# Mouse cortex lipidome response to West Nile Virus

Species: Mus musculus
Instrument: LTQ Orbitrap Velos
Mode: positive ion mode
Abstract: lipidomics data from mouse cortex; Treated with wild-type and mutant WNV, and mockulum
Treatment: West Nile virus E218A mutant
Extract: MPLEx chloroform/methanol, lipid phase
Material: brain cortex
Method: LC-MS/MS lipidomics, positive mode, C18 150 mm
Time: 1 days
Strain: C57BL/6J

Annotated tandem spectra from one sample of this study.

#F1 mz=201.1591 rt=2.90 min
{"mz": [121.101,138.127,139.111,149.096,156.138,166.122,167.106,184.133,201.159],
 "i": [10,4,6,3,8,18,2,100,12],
 "ann": ["C9H13+ loss of CH8N2O2","C9H16N+ loss of CH5NO2","C9H15O+ loss of CH6N2O","","C9H18NO+ loss of CH3NO","C10H16NO+ loss of H2O + NH3","","C10H18NO2+ loss of NH3","precursor"]}
The ion is C10H21N2O2+. Likely class: Fatty Acyls. Confidence 1.00.

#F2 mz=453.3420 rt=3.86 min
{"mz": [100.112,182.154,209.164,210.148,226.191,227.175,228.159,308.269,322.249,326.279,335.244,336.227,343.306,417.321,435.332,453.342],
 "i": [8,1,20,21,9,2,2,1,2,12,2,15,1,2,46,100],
 "ann": ["C6H14N+","","C12H21N2O+","C12H20NO2+","C12H24N3O+","C12H23N2O2+","C12H22NO3+","","","C18H36N3O2+","C18H31N4O2+","C18H30N3O3+","","C24H41N4O2+ loss of 2 H2O","C24H43N4O3+ loss of H2O","precursor"]}
The ion is C24H45N4O4+. Likely class: Lactams. Confidence 1.00.

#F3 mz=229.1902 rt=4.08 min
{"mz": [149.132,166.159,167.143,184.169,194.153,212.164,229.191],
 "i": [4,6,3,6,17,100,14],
 "ann": ["C11H17+ loss of CH8N2O2","C11H20N+ loss of CH5NO2","","C11H22NO+ loss of CH3NO","C12H20NO+ loss of H2O + NH3","C12H22NO2+ loss of NH3","precursor"]}
The ion is C12H25N2O2+. Confidence 1.00.
Chance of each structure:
- Dodecanediamide, NC(=O)CCCCCCCCCCC(N)=O as [M+H]+, p=0.44
- 2,9-dimethyldecanediamide, CC(CCCCCCC(C)C(N)=O)C(N)=O as [M+H]+, p=0.06
- azacyclotridecane-2,13-dione, O=C1CCCCCCCCCCC(=O)N1 as [M+NH4]+, p=0.04
- something else, p=0.46

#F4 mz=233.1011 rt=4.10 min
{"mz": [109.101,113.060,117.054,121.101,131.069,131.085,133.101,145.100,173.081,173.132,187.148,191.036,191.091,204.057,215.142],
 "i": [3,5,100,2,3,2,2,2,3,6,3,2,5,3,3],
 "ann": ["","C6H9O2+","C5H9O3+","","","","","","","","","","C8H15O5+ loss of C2H2O","",""]}
The ion is C10H17O6+. Confidence 1.00.

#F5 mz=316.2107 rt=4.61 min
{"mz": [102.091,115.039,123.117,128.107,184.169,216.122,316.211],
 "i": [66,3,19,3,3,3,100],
 "ann": ["C5H12NO+","C5H7O3+","C9H15+","C7H14NO+","C11H22NO+","","precursor"]}
C16H30NO5+; most likely C16H29NO5 as [M+H]+. No structure assigned. Likely class: Fatty Acyls. Confidence 0.90.
Chance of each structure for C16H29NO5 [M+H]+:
- COC(=O)CCC(=O)OCCN1C(C)(C)CC(O)CC1(C)C, p=0.11
- CC1(C)CC(OC(=O)CCCC(=O)O)CC(C)(C)N1CCO (in silico), p=0.03
- COC(=O)CCC(=O)OC1CC(C)(C)N(CCO)C(C)(C)C1 (in silico), p=0.03
- something else, p=0.83

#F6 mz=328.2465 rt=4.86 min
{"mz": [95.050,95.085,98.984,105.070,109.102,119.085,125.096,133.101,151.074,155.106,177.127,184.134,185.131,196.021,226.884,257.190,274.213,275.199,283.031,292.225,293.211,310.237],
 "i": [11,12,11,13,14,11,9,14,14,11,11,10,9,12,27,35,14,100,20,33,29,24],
 "ann": ["C6H7O+","C7H11+","","C8H9+","C8H13+","C9H11+","C8H13O+","C10H13+","C9H11O2+","C9H15O2+","C12H17O+","","","","","C18H25O+ loss of H9NO3","","C18H27O2+ loss of 2 H2O + NH3","","C18H30NO2+ loss of 2 H2O","C18H29O3+ loss of H2O + NH3","C18H32NO3+ loss of H2O"]}
The ion is C18H34NO4+. Confidence 1.00.

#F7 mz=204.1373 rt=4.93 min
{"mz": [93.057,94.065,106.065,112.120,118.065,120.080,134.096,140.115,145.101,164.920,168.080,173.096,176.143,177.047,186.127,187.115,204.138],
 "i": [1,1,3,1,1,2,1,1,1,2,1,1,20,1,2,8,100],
 "ann": ["","C6H8N+","C7H8N+ loss of C6H10O","","C8H8N+ loss of C5H10O","C8H10N+ loss of C5H8O","C9H12N+ loss of C4H6O","","C11H13+ loss of C2H5NO","","","C12H13O+ loss of CH5N","C12H18N+ loss of CO","","C13H16N+ loss of H2O","","precursor"]}
The ion is C13H18NO+. Confidence 0.98.

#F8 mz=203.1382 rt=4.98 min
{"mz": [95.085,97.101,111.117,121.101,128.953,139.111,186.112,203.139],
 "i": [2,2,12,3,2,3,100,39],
 "ann": ["","","C8H15+ loss of CH4N2O3","","","","C9H16NO3+ loss of NH3","precursor"]}
Tentative composition C9H19N2O3+. Confidence 0.83.

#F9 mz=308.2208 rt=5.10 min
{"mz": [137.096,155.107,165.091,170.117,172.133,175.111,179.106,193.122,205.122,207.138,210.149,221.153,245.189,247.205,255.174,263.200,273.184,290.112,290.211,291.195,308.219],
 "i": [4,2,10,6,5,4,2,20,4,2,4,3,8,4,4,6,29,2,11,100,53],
 "ann": ["","","C10H13O2+","C9H16NO2+","C9H18NO2+","","","C12H17O2+","","","","","C17H25O+ loss of CH5NO2","C17H27O+ loss of CH3NO2","","C17H27O2+ loss of CH3NO","C18H25O2+ loss of H2O + NH3","","C18H28NO2+ loss of H2O","C18H27O3+ loss of NH3","precursor"]}
The ion is C18H30NO3+. Confidence 0.96.

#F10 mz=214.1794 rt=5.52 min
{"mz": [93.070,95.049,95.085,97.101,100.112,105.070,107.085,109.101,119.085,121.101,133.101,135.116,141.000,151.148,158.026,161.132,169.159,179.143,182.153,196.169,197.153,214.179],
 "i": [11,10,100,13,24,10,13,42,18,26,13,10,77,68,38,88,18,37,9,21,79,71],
 "ann": ["C7H9+","C6H7O+","C7H11+","C7H13+","C6H14N+","C8H9+","C8H11+","C8H13+","C9H11+ loss of C3H13NO2","C9H13+ loss of C3H11NO2","C10H13+ loss of C2H11NO2","C10H15+ loss of C2H9NO2","","C11H19+ loss of CH5NO2","","C12H17+ loss of 2 H2O + NH3","C11H21O+ loss of CH3NO","C12H19O+ loss of H2O + NH3","C11H20NO+ loss of CH4O","C12H22NO+ loss of H2O","C12H21O2+ loss of NH3","precursor"]}
The ion is C12H24NO2+. Confidence 0.99.

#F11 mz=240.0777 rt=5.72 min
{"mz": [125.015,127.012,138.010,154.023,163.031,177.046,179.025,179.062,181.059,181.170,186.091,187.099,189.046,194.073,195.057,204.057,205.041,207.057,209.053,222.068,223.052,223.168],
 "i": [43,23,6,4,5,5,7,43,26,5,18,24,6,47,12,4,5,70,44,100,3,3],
 "ann": ["C7H6Cl+","","","","C10H8Cl+ loss of C2H7NO2","C11H10Cl+ loss of CH5NO2","C10H8ClO+ loss of C2H7NO","C11H12Cl+ loss of CH3NO2","","","","C12H13NO+•","","","","","","","","C12H13ClNO+ loss of H2O","",""]}
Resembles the [M+H]+ spectrum of Ketamine (CNC1(c2ccccc2Cl)CCCCC1=O, m/z 238.0993); the precursor differs by +O -CH2. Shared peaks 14, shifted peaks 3. Ion C12H15ClNO2+, neutral C12H14ClNO2. The link is tentative.

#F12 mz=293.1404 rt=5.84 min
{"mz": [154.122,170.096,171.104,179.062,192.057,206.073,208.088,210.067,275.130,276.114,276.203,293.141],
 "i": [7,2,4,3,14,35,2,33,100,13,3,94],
 "ann": ["C9H16NO+","","","","C11H11ClN+","C12H13ClN+ loss of C4H9NO","","C11H13ClNO+ loss of C5H9N","C16H20ClN2+ loss of H2O","C16H19ClNO+ loss of NH3","","precursor"]}
C16H22ClN2O+; most likely C16H21ClN2O as [M+H]+. No structure assigned. Confidence 0.97.

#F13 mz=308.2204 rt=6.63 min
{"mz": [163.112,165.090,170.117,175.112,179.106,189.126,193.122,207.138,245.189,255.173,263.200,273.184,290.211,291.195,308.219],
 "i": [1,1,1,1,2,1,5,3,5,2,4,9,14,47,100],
 "ann": ["","","","","","","C12H17O2+","C13H19O2+","C17H25O+ loss of CH5NO2","","C17H27O2+ loss of CH3NO","C18H25O2+ loss of H2O + NH3","C18H28NO2+ loss of H2O","C18H27O3+ loss of NH3","precursor"]}
The ion is C18H30NO3+. Confidence 0.96.

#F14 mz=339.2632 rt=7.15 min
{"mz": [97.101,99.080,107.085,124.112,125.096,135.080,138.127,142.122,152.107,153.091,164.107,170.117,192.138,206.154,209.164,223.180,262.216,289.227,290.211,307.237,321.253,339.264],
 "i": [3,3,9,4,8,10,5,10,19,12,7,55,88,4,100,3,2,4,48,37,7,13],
 "ann": ["","","C8H11+","C8H14N+","C8H13O+","C9H11O+","C9H16N+","C8H16NO+","C9H14NO+","C9H13O2+","C10H14NO+","C9H16NO2+","C12H18NO+","C13H20NO+","C12H21N2O+","","","","C18H28NO2+ loss of CH7NO","C18H31N2O2+ loss of CH4O","C19H33N2O2+ loss of H2O","precursor"]}
C19H35N2O3+; most likely C19H34N2O3 as [M+H]+. No structure assigned. Confidence 0.91.

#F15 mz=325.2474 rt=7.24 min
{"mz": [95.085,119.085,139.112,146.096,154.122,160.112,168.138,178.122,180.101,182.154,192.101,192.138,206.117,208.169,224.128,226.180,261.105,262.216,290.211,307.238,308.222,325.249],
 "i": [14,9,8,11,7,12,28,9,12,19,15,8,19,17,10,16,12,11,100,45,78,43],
 "ann": ["C7H11+","C9H11+","C9H15O+","C10H12N+","C9H16NO+","C11H14N+","C10H18NO+","C11H16NO+","C10H14NO2+","C11H20NO+","","C12H18NO+","","C13H22NO+","C12H18NO3+","C13H24NO2+ loss of C5H9NO","","C17H28NO+ loss of CH5NO2","C18H28NO2+ loss of H2O + NH3","C18H31N2O2+ loss of H2O","C18H30NO3+ loss of NH3","precursor"]}
The ion is C18H33N2O3+. Confidence 0.92.
Chance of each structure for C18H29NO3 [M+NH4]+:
- O=C(O)CC1(CN2CC3(CCCCC3)CC2=O)CCCCC1, p=0.30
- CC(C)C(CCNC(=O)C1CCOC(C)(C)C1)c1ccco1, p=0.05
- 12-(4-hydroxyanilino)dodecanoic acid, O=C(O)CCCCCCCCCCCNc1ccc(O)cc1, p=0.03
- something else, p=0.62

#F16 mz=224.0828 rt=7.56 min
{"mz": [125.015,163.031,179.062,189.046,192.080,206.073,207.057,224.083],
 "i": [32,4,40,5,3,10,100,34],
 "ann": ["C7H6Cl+ loss of C5H9NO","","C11H12Cl+ loss of CH3NO","C12H10Cl+ loss of H2O + NH3","","C12H13ClN+ loss of H2O","C12H12ClO+ loss of NH3","precursor"]}
The ion is C12H15ClNO+. Likely class: Benzene and substituted derivatives. Confidence 1.00.

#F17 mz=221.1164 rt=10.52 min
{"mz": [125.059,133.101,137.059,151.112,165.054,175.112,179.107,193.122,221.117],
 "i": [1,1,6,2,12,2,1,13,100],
 "ann": ["C7H9O2+ loss of C6H8O","C10H13+ loss of C3H4O3","C8H9O2+ loss of C5H8O","C10H15O+ loss of C3H2O2","C9H9O3+ loss of C4H8","C12H15O+ loss of CH2O2","C11H15O2+ loss of C2H2O","C12H17O2+ loss of CO","precursor"]}
The ion is C13H17O3+. Confidence 1.00.

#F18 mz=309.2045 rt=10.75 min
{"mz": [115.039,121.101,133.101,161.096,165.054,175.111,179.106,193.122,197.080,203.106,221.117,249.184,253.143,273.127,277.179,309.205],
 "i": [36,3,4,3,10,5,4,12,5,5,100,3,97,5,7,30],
 "ann": ["C5H7O3+","","C10H13+","","C9H9O3+","C12H15O+","","C12H17O2+","C10H13O4+","","C13H17O3+ loss of C5H12O","","C14H21O4+ loss of C4H8","","C17H25O3+ loss of CH4O","precursor"]}
The ion is C18H29O4+. Confidence 0.99.

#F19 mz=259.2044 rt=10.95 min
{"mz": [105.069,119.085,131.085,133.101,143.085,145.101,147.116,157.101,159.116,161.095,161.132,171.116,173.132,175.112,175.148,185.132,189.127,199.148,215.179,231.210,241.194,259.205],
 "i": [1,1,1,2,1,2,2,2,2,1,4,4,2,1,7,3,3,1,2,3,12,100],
 "ann": ["C8H9+","C9H11+","C10H11+","C10H13+","C11H11+","C11H13+","C11H15+","C12H13+","C12H15+","C11H13O+ loss of C7H14","C12H17+ loss of C6H10O","C13H15+ loss of C5H12O","C13H17+ loss of C5H10O","C12H15O+ loss of C6H12","C13H19+ loss of C5H8O","C14H17+ loss of C4H10O","C13H17O+ loss of C5H10","C15H19+ loss of C3H8O","C16H23+ loss of C2H4O","C17H27+ loss of CO","C18H25+ loss of H2O","precursor"]}
The ion is C18H27O+. Likely class: Fatty Acyls. Confidence 1.00.

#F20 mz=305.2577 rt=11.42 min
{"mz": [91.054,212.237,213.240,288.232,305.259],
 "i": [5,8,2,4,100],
 "ann": ["C7H7+","C14H30N+ loss of C5H3NO","","C19H30NO+ loss of NH3","precursor"]}
The ion is C19H33N2O+. Confidence 0.99.
